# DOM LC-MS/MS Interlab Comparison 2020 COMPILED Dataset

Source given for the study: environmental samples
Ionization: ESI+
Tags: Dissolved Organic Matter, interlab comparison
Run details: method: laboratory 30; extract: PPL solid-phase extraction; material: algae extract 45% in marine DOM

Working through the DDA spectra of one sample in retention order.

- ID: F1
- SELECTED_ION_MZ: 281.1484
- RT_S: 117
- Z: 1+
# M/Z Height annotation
72.0804 0.036 C4H10N+
73.0491 0.013
123.0797 0.014 C8H11O+ (loss of C6H10N2O3)
136.0750 0.154 C8H10NO+ (loss of C6H11NO3)
150.0543 0.017 C8H8NO2+ (loss of C6H13NO2)
193.0973 0.017
218.1167 0.015 C13H16NO2+ (loss of CH5NO2)
219.1112 0.021 C12H15N2O2+ (loss of C2H6O2)
219.1468 0.020
221.0915 0.052 C11H13N2O3+ (loss of C3H8O)
235.1081 0.032
235.1429 0.024 C13H19N2O2+ (loss of CH2O2)
236.0902 0.011 C12H14NO4+ (loss of C2H7N)
237.1224 0.022 C12H17N2O3+ (loss of C2H4O)
245.0907 0.012
245.1274 0.086 C14H17N2O2+ (loss of 2 H2O)
249.0863 0.030
263.1023 0.086
263.1378 0.192 C14H19N2O3+ (loss of H2O)
264.0834 0.019
264.1214 0.060 C14H18NO4+ (loss of NH3)
281.1496 1.000 C14H21N2O4+ precursor
Assignment: Ion formula C14H21N2O4+; adduct and structure open. (p = 0.95)

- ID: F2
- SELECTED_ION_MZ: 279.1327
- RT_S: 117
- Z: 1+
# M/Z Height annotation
70.0648 0.027 C4H8N+
99.0435 0.017 C5H7O2+ (loss of C9H12N2O2)
116.0699 0.155 C5H10NO2+ (loss of C9H9NO2)
126.0544 0.017 C6H8NO2+ (loss of C8H11NO2)
127.0382 0.038 C6H7O3+ (loss of C8H12N2O)
136.0750 0.148 C8H10NO+ (loss of C6H9NO3)
140.0696 0.015 C7H10NO2+ (loss of C7H9NO2)
149.0224 0.018 C8H5O3+ (loss of C6H14N2O)
202.1066 0.024 C9H16NO4+ (loss of C5H3N)
215.1197 0.012
217.0963 0.021 C12H13N2O2+ (loss of C2H6O2)
217.1319 0.019 C13H17N2O+ (loss of CH2O3)
219.1134 0.022
233.0904 0.014 C12H13N2O3+ (loss of C2H6O)
233.1285 0.033
234.1092 0.012
235.1424 0.015 C13H19N2O2+ (loss of CO2)
243.1123 0.026 C14H15N2O2+ (loss of 2 H2O)
261.0855 0.037
261.1220 0.159 C14H17N2O3+ (loss of H2O)
262.1056 0.025 C14H16NO4+ (loss of NH3)
279.1337 1.000 C14H19N2O4+ precursor
Assignment: Ion formula C14H19N2O4+; adduct and structure open. Likely class: Carboxylic acids and derivatives. (p = 1.00)

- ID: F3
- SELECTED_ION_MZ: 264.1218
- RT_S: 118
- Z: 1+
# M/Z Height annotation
83.0486 0.016 C5H7O+ (loss of C9H11NO3)
84.0439 0.014 C4H6NO+ (loss of C10H12O3)
96.0439 0.014 C5H6NO+ (loss of C9H12O3)
114.0543 0.016 C5H8NO2+ (loss of C9H10O2)
126.0543 0.023 C6H8NO2+ (loss of C8H10O2)
137.0228 0.024 C7H5O3+ (loss of C7H13NO)
160.1113 0.014 C11H14N+ (loss of C3H4O4)
169.0485 0.078 C8H9O4+ (loss of C6H9N)
179.0327 0.012 C9H7O4+ (loss of C5H11N)
182.0800 0.014 C9H12NO3+ (loss of C5H6O)
196.0960 0.033 C10H14NO3+ (loss of C4H4O)
199.0589 0.021
214.1062 0.030 C10H16NO4+ (loss of C4H2)
218.1159 0.032 C13H16NO2+ (loss of CH2O2)
222.1109 0.014 C12H16NO3+ (loss of C2H2O)
232.1171 0.012
236.1259 0.016 C13H18NO3+ (loss of CO)
246.0714 0.012
246.1104 0.088 C14H16NO3+ (loss of H2O)
246.1491 0.024
247.0944 0.017 C14H15O4+ (loss of NH3)
264.1220 1.000 C14H18NO4+ precursor
Assignment: Ion formula C14H18NO4+; adduct and structure open. (p = 1.00)

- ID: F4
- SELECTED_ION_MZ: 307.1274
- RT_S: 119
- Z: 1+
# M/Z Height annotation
72.8759 0.019
83.0487 0.015 C5H7O+
85.0279 0.014 C4H5O2+
87.0436 0.011
99.0435 0.011
111.0435 0.011
218.1161 0.010
243.1143 0.021
244.0953 0.011
245.1274 0.062 C14H17N2O2+ (loss of CH2O3)
247.1063 0.016 C13H15N2O3+ (loss of C2H4O2)
261.1230 0.048
262.1271 0.012
263.1376 0.034 C14H19N2O3+ (loss of CO2)
271.1057 0.020 C15H15N2O3+ (loss of 2 H2O)
275.1448 0.011
279.1326 0.012 C14H19N2O4+ (loss of CO)
289.0811 0.021
289.1167 0.286 C15H17N2O4+ (loss of H2O)
289.1530 0.039
290.1016 0.020 C15H16NO5+ (loss of NH3)
307.1282 1.000 C15H19N2O5+ precursor
Assignment: Ion formula C15H19N2O5+; adduct and structure open. (p = 1.00)

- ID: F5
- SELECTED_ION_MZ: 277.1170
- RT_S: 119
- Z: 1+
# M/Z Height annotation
83.0495 0.015
95.0494 0.011
99.0443 0.012
101.0601 0.012
109.0651 0.012
111.0444 0.011
127.0746 0.016
136.0760 0.011
152.0693 0.014
202.1057 0.013
216.0882 0.010
231.1118 0.358 C13H15N2O2+ (loss of CH2O2)
232.0961 0.014
232.1329 0.013
233.1272 0.025 C13H17N2O2+ (loss of CO2)
233.1641 0.014
241.0967 0.011
259.1065 0.429 C14H15N2O3+ (loss of H2O)
259.1411 0.028
260.0896 0.018 C14H14NO4+ (loss of NH3)
260.1273 0.033
277.1172 1.000 C14H17N2O4+ precursor
Assignment: Ion formula C14H17N2O4+; adduct and structure open. (p = 1.00)

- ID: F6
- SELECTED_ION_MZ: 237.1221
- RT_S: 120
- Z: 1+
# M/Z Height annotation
85.0643 0.023 C5H9O+ (loss of C7H8N2O2)
109.1006 0.056 C8H13+ (loss of C4H4N2O3)
120.0802 0.324 C8H10N+ (loss of C4H7NO3)
122.0592 0.027 C7H8NO+ (loss of C5H9NO2)
136.0749 0.023 C8H10NO+ (loss of C4H7NO2)
140.0698 0.021 C7H10NO2+ (loss of C5H7NO)
158.0830 0.048 C10H10N2+•
175.1220 0.023 C11H15N2+ (loss of CH2O3)
176.1062 0.021 C11H14NO+ (loss of CH3NO2)
178.0850 0.023 C10H12NO2+ (loss of C2H5NO)
191.1181 0.048
192.1008 0.030 C11H14NO2+ (loss of CH3NO)
193.1184 0.020
201.0659 0.022
201.1024 0.022
209.1272 0.047 C11H17N2O2+ (loss of CO)
219.0770 0.090
219.1114 0.148 C12H15N2O2+ (loss of H2O)
219.1488 0.025
220.0614 0.020
220.0954 0.145 C12H14NO3+ (loss of NH3)
237.1230 1.000 C12H17N2O3+ precursor
Assignment: Ion C12H17N2O3+, likely [M+H]+ of C12H16N2O3; structure open. (p = 0.84)

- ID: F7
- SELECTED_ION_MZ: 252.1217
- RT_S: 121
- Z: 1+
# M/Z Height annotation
101.0591 0.026
120.0802 0.027
124.0752 0.021
152.0698 0.057 C8H10NO2+ (loss of C5H8O2)
154.0855 0.030
162.0902 0.040
162.1268 0.024
164.1427 0.029
178.0849 0.032
188.1056 0.022
190.0850 0.022
192.0999 0.033
206.0802 0.111 C11H12NO3+ (loss of C2H6O)
206.1164 0.044 C12H16NO2+ (loss of CH2O2)
207.0755 0.027
216.1001 0.028
220.0583 0.020
234.0766 0.103
234.1112 1.000 C13H16NO3+ (loss of H2O)
234.1487 0.059
235.1070 0.032
252.1224 0.651 C13H18NO4+ precursor
Assignment: Ion C13H18NO4+, likely [M+H]+ of C13H17NO4; structure open. (p = 0.91)

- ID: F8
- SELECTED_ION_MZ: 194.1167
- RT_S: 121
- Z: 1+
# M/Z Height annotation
58.0651 0.017 C3H8N+ (loss of C8H8O2)
89.0592 0.016
91.0537 0.156 C7H7+ (loss of C4H9NO2)
94.0646 0.022 C6H8N+ (loss of C5H8O2)
102.0544 0.020 C4H8NO2+ (loss of C7H8)
120.0802 0.007 C8H10N+ (loss of C3H6O2)
121.0880 0.012
134.0956 0.008 C9H12N+ (loss of C2H4O2)
135.0433 0.048 C8H7O2+ (loss of C3H9N)
148.0748 0.016 C9H10NO+ (loss of C2H6O)
148.1111 0.039 C10H14N+ (loss of CH2O2)
152.0697 0.008 C8H10NO2+ (loss of C3H6)
162.0540 0.018
162.0902 0.013 C10H12NO+ (loss of CH4O)
166.0852 0.056 C9H12NO2+ (loss of C2H4)
170.9720 0.011
176.0696 0.058
176.1059 0.143 C11H14NO+ (loss of H2O)
176.1394 0.006
177.1017 0.019
178.1218 0.008
194.1164 1.000 C11H16NO2+ precursor
Assignment: Ion formula C11H16NO2+; adduct and structure open. (p = 1.00)

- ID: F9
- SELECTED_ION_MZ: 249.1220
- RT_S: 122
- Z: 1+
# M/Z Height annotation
81.0693 0.009 C6H9+ (loss of C7H8N2O3)
85.0643 0.008 C5H9O+ (loss of C8H8N2O2)
97.0642 0.008 C6H9O+ (loss of C7H8N2O2)
109.0642 0.008 C7H9O+ (loss of C6H8N2O2)
127.0746 0.007 C7H11O2+ (loss of C6H6N2O)
151.0380 0.008 C8H7O3+ (loss of C5H10N2)
179.0692 0.011 C10H11O3+ (loss of C3H6N2)
181.1041 0.012
189.0644 0.010 C10H9N2O2+ (loss of C3H8O)
189.1011 0.011 C11H13N2O+ (loss of C2H4O2)
203.1178 0.028
204.1009 0.011 C12H14NO2+ (loss of CH3NO)
205.1324 0.028 C12H17N2O+ (loss of CO2)
217.0906 0.010
221.1276 0.016 C12H17N2O2+ (loss of CO)
231.0272 0.010
231.0773 0.024
231.1119 0.101 C13H15N2O2+ (loss of H2O)
231.1481 0.008
232.0969 0.014
232.1312 0.007
249.1222 1.000 C13H17N2O3+ precursor
Assignment: Ion formula C13H17N2O3+; adduct and structure open. (p = 0.96)

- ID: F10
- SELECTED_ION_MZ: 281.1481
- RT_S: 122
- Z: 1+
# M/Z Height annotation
124.0748 0.006
136.0751 0.023 C8H10NO+ (loss of C6H11NO3)
150.0539 0.030 C8H8NO2+ (loss of C6H13NO2)
177.1013 0.006
193.0965 0.008
207.1116 0.009 C11H15N2O2+ (loss of C3H6O2)
217.0963 0.008
219.1128 0.014
219.1472 0.011 C13H19N2O+ (loss of CH2O3)
221.0922 0.017
221.1267 0.009 C12H17N2O2+ (loss of C2H4O2)
235.1092 0.014
235.1426 0.009 C13H19N2O2+ (loss of CH2O2)
236.0902 0.010 C12H14NO4+ (loss of C2H7N)
237.1210 0.008 C12H17N2O3+ (loss of C2H4O)
245.1271 0.154 C14H17N2O2+ (loss of 2 H2O)
253.0249 0.006
263.1018 0.041
263.1371 0.204 C14H19N2O3+ (loss of H2O)
264.0850 0.008
264.1206 0.012 C14H18NO4+ (loss of NH3)
281.1479 1.000 C14H21N2O4+ precursor
Assignment: Ion formula C14H21N2O4+; adduct and structure open. (p = 0.99).
Ranked candidates for C14H20N2O4 [M+H]+: NCCCC(NC(Cc1ccccc1)C(=O)O)C(=O)O, p=16%; 2,5-bis(propylamino)terephthalic acid, CCCNc1cc(C(=O)O)c(NCCC)cc1C(=O)O, p=9%; something else, p=75%

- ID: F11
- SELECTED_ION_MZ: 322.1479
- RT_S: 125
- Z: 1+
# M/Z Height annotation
70.0647 0.020
84.0440 0.043 C4H6NO+
96.0437 0.030
97.0278 0.022
98.0595 0.070 C5H8NO+
109.0279 0.024
110.0597 0.011
124.0748 0.021
126.0543 0.201 C6H8NO2+ (loss of C7H16O6)
130.0855 0.012
138.0543 1.000 C7H8NO2+ (loss of C6H16O6)
144.0648 0.224 C6H10NO3+ (loss of C7H14O5)
168.0645 0.310 C8H10NO3+ (loss of C5H14O5)
186.0751 0.281 C8H12NO4+ (loss of C5H12O4)
195.0643 0.011
276.1197 0.014
277.1169 0.025
290.1221 0.126 C12H20NO7+ (loss of CH4O)
304.0795 0.026
304.1200 0.051
304.1568 0.026
305.1124 0.038
Assignment: Ion C13H24NO8+, likely [M+H]+ of C13H23NO8; structure open. (p = 0.99).
Ranked candidates for C13H23NO8 [M+H]+: COC(=O)C(C)OC1C(O)C(CO)OC(OC)C1NC(C)=O, p=30%; CC(=O)NC1C(OCCCCC(=O)O)OC(CO)C(O)C1O, p=3%; something else, p=67%

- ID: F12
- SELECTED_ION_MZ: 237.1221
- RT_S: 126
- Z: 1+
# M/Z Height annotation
86.0959 0.016 C5H12N+ (loss of C7H5NO3)
97.0644 0.017 C6H9O+ (loss of C6H8N2O2)
115.0747 0.170 C6H11O2+ (loss of C6H6N2O)
120.0801 0.359 C8H10N+ (loss of C4H7NO3)
122.0593 0.044 C7H8NO+ (loss of C5H9NO2)
123.0797 0.027 C8H11O+ (loss of C4H6N2O2)
126.0543 0.020 C6H8NO2+ (loss of C6H9NO)
136.0750 0.015 C8H10NO+ (loss of C4H7NO2)
140.0698 0.064 C7H10NO2+ (loss of C5H7NO)
146.0954 0.020 C10H12N+ (loss of C2H5NO3)
178.0853 0.015 C10H12NO2+ (loss of C2H5NO)
191.1180 0.048
192.1007 0.073 C11H14NO2+ (loss of CH3NO)
193.0964 0.019 C10H13N2O2+ (loss of C2H4O)
193.1210 0.018
201.1014 0.034 C12H13N2O+ (loss of 2 H2O)
209.1261 0.021
219.0789 0.042
219.1111 0.210 C12H15N2O2+ (loss of H2O)
220.0615 0.015
220.0954 0.091 C12H14NO3+ (loss of NH3)
237.1225 1.000 C12H17N2O3+ precursor
Assignment: Ion formula C12H17N2O3+; adduct and structure open. (p = 1.00)

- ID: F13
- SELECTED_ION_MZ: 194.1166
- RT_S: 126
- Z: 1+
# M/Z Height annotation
58.0651 0.012 C3H8N+ (loss of C8H8O2)
71.0488 0.010 C4H7O+ (loss of C7H9NO)
89.0592 0.012
94.0647 0.036 C6H8N+ (loss of C5H8O2)
124.0500 0.025
131.0696 0.018
134.0955 0.009 C9H12N+ (loss of C2H4O2)
135.0433 0.037 C8H7O2+ (loss of C3H9N)
147.1160 0.040
148.0747 0.015 C9H10NO+ (loss of C2H6O)
148.1112 0.041 C10H14N+ (loss of CH2O2)
150.0906 0.012 C9H12NO+ (loss of C2H4O)
162.0541 0.009
162.0903 0.014 C10H12NO+ (loss of CH4O)
166.0849 0.019 C9H12NO2+ (loss of C2H4)
176.0335 0.017
176.0697 0.041
176.1060 0.173 C11H14NO+ (loss of H2O)
176.1396 0.008
177.1012 0.024
178.1219 0.011
194.1163 1.000 C11H16NO2+ precursor
Assignment: Ion formula C11H16NO2+; adduct and structure open. (p = 1.00)

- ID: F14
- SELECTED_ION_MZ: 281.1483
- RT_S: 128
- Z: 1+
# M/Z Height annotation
123.0795 0.006
136.0612 0.009
162.0400 0.008
163.0852 0.010 C9H11N2O+ (loss of C5H10O3)
181.0957 0.006
207.1115 0.010 C11H15N2O2+ (loss of C3H6O2)
221.1270 0.009 C12H17N2O2+ (loss of C2H4O2)
235.1060 0.007
245.1271 0.206 C14H17N2O2+ (loss of 2 H2O)
263.1025 0.021
263.1374 0.200 C14H19N2O3+ (loss of H2O)
263.2103 0.006
264.1213 0.006
281.1481 1.000 C14H21N2O4+ precursor
Assignment: Ion formula C14H21N2O4+; adduct and structure open. (p = 0.99)

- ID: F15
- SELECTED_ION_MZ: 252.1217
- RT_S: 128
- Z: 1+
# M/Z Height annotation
73.0848 0.016
91.0537 0.028
113.0590 0.039
122.0956 0.017
147.0627 0.022
162.1269 0.031
164.1427 0.023
174.0891 0.013
178.0852 0.073 C10H12NO2+ (loss of C3H6O2)
188.1062 0.027
192.0631 0.018
192.0999 0.033
206.0804 0.044 C11H12NO3+ (loss of C2H6O)
206.1169 0.035
210.0746 0.020
216.0998 0.030
220.0954 0.035
234.0769 0.084
234.1111 1.000 C13H16NO3+ (loss of H2O)
234.1488 0.049
235.1080 0.020
252.1217 0.681 C13H18NO4+ precursor
Assignment: Ion C13H18NO4+, likely [M+H]+ of C13H17NO4; structure open. (p = 0.91)

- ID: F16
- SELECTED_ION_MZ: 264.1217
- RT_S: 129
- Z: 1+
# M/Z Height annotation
84.0439 0.017 C4H6NO+ (loss of C10H12O3)
85.0280 0.022 C4H5O2+ (loss of C10H13NO2)
111.0434 0.018 C6H7O2+ (loss of C8H11NO2)
112.0750 0.024 C6H10NO+ (loss of C8H8O3)
126.0545 0.031 C6H8NO2+ (loss of C8H10O2)
128.0700 0.031 C6H10NO2+ (loss of C8H8O2)
140.0698 0.025 C7H10NO2+ (loss of C7H8O2)
152.0699 0.013
169.0853 0.016 C9H13O3+ (loss of C5H5NO)
196.0961 0.025 C10H14NO3+ (loss of C4H4O)
200.1063 0.014 C13H14NO+ (loss of CH2O2 + H2O)
203.0932 0.017
204.0999 0.015 C12H14NO2+ (loss of C2H4O2)
214.1060 0.043 C10H16NO4+ (loss of C4H2)
218.1164 0.094 C13H16NO2+ (loss of CH2O2)
220.1313 0.023 C13H18NO2+ (loss of CO2)
228.1007 0.035 C14H14NO2+ (loss of 2 H2O)
232.1164 0.022
246.0745 0.014
246.1109 0.334 C14H16NO3+ (loss of H2O)
246.1482 0.024
264.1218 1.000 C14H18NO4+ precursor
Assignment: Ion formula C14H18NO4+; adduct and structure open. (p = 1.00)

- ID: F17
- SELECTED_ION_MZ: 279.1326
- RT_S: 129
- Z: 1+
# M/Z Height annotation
69.0332 0.027 C4H5O+
84.0803 0.031 C5H10N+ (loss of C9H9NO4)
85.0279 0.015 C4H5O2+ (loss of C10H14N2O2)
87.0437 0.030 C4H7O2+ (loss of C10H12N2O2)
89.0591 0.020
99.0435 0.031 C5H7O2+ (loss of C9H12N2O2)
111.0434 0.021 C6H7O2+ (loss of C8H12N2O2)
129.0539 0.016 C6H9O3+ (loss of C8H10N2O)
146.0595 0.016 C9H8NO+ (loss of C5H11NO3)
149.0223 0.014 C8H5O3+ (loss of C6H14N2O)
152.0697 0.038 C8H10NO2+ (loss of C6H9NO2)
173.0799 0.021 C8H13O4+ (loss of C6H6N2)
217.0958 0.014 C12H13N2O2+ (loss of C2H6O2)
217.1325 0.025 C13H17N2O+ (loss of CH2O3)
233.1278 0.051 C13H17N2O2+ (loss of CH2O2)
234.1103 0.014 C13H16NO3+ (loss of CH3NO)
235.1425 0.025 C13H19N2O2+ (loss of CO2)
243.1121 0.027 C14H15N2O2+ (loss of 2 H2O)
261.0872 0.031
261.1219 0.168 C14H17N2O3+ (loss of H2O)
262.1051 0.035 C14H16NO4+ (loss of NH3)
279.1339 1.000 C14H19N2O4+ precursor
Assignment: Ion C14H19N2O4+, likely [M+H]+ of C14H18N2O4; structure open. (p = 0.80)

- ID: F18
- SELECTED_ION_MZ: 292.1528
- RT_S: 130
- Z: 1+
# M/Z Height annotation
73.0935 0.011
84.0803 0.007 C5H10N+
96.0801 0.040 C6H10N+ (loss of C10H12O4)
99.0434 0.009 C5H7O2+ (loss of C11H15NO2)
119.0848 0.007 C9H11+ (loss of C7H11NO4)
162.0894 0.010
175.0860 0.008
214.0847 0.007 C13H12NO2+ (loss of C3H10O2)
221.0902 0.006
228.1007 0.006 C14H14NO2+ (loss of C2H8O2)
228.1375 0.014 C15H18NO+ (loss of CH2O2 + H2O)
232.1327 0.006 C14H18NO2+ (loss of C2H4O2)
239.0908 0.006
246.1108 0.007 C14H16NO3+ (loss of C2H6O)
246.1479 0.011 C15H20NO2+ (loss of CH2O2)
256.1318 0.017 C16H18NO2+ (loss of 2 H2O)
257.1010 0.009
274.1078 0.024
274.1422 0.132 C16H20NO3+ (loss of H2O)
275.1044 0.010
275.1336 0.009
292.1529 1.000 C16H22NO4+ precursor
Assignment: Ion C16H22NO4+, likely [M+H]+ of C16H21NO4; structure open. (p = 0.73)

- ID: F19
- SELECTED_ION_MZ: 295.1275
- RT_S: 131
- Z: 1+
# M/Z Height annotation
101.0590 0.022 C5H9O2+ (loss of C9H10N2O3)
148.1112 0.048 C10H14N+ (loss of C4H5NO5)
150.0907 0.028 C9H12NO+ (loss of C5H7NO4)
217.0977 0.030
231.1116 0.021 C13H15N2O2+ (loss of CH2O2 + H2O)
232.0954 0.037 C13H14NO3+ (loss of CH5NO2)
233.1278 0.043 C13H17N2O2+ (loss of CH2O3)
234.1107 0.023 C13H16NO3+ (loss of CH3NO2)
235.0573 0.049
235.1073 0.050 C12H15N2O3+ (loss of C2H4O2)
245.0917 0.025
249.1219 0.067 C13H17N2O3+ (loss of CH2O2)
250.1054 0.040 C13H16NO4+ (loss of CH3NO)
251.1374 0.039 C13H19N2O3+ (loss of CO2)
259.1056 0.038 C14H15N2O3+ (loss of 2 H2O)
260.0905 0.021 C14H14NO4+ (loss of H2O + NH3)
263.1017 0.138 C13H15N2O4+ (loss of CH4O)
277.0699 0.053
277.1166 0.307 C14H17N2O4+ (loss of H2O)
277.1524 0.049
278.1009 0.058 C14H16NO5+ (loss of NH3)
295.1274 1.000 C14H19N2O5+ precursor
Assignment: Ion formula C14H19N2O5+; adduct and structure open. (p = 1.00)

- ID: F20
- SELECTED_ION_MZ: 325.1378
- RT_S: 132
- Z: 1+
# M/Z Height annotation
81.0329 0.031 C5H5O+
122.0706 0.028
123.0786 0.029
124.0749 0.033 C7H10NO+
136.0748 0.028 C8H10NO+ (loss of C7H11NO5)
165.0535 0.032 C9H9O3+ (loss of C6H12N2O3)
231.1121 0.047 C13H15N2O2+ (loss of C2H6O4)
247.1071 0.059 C13H15N2O3+ (loss of C2H6O3)
261.1227 0.061 C14H17N2O3+ (loss of CH2O2 + H2O)
262.1068 0.036 C14H16NO4+ (loss of CH5NO2)
263.1380 0.041 C14H19N2O3+ (loss of CH2O3)
265.1177 0.041 C13H17N2O4+ (loss of C2H4O2)
275.1013 0.107 C14H15N2O4+ (loss of CH6O2)
279.1323 0.061 C14H19N2O4+ (loss of CH2O2)
280.1147 0.029
289.1165 0.091 C15H17N2O4+ (loss of 2 H2O)
290.1010 0.040 C15H16NO5+ (loss of H2O + NH3)
293.1117 0.053 C14H17N2O5+ (loss of CH4O)
307.0896 0.048
307.1270 0.527 C15H19N2O5+ (loss of H2O)
308.1089 0.080
325.1384 1.000 C15H21N2O6+ precursor
Assignment: Ion C15H21N2O6+, likely [M+H]+ of C15H20N2O6; structure open. (p = 0.74)
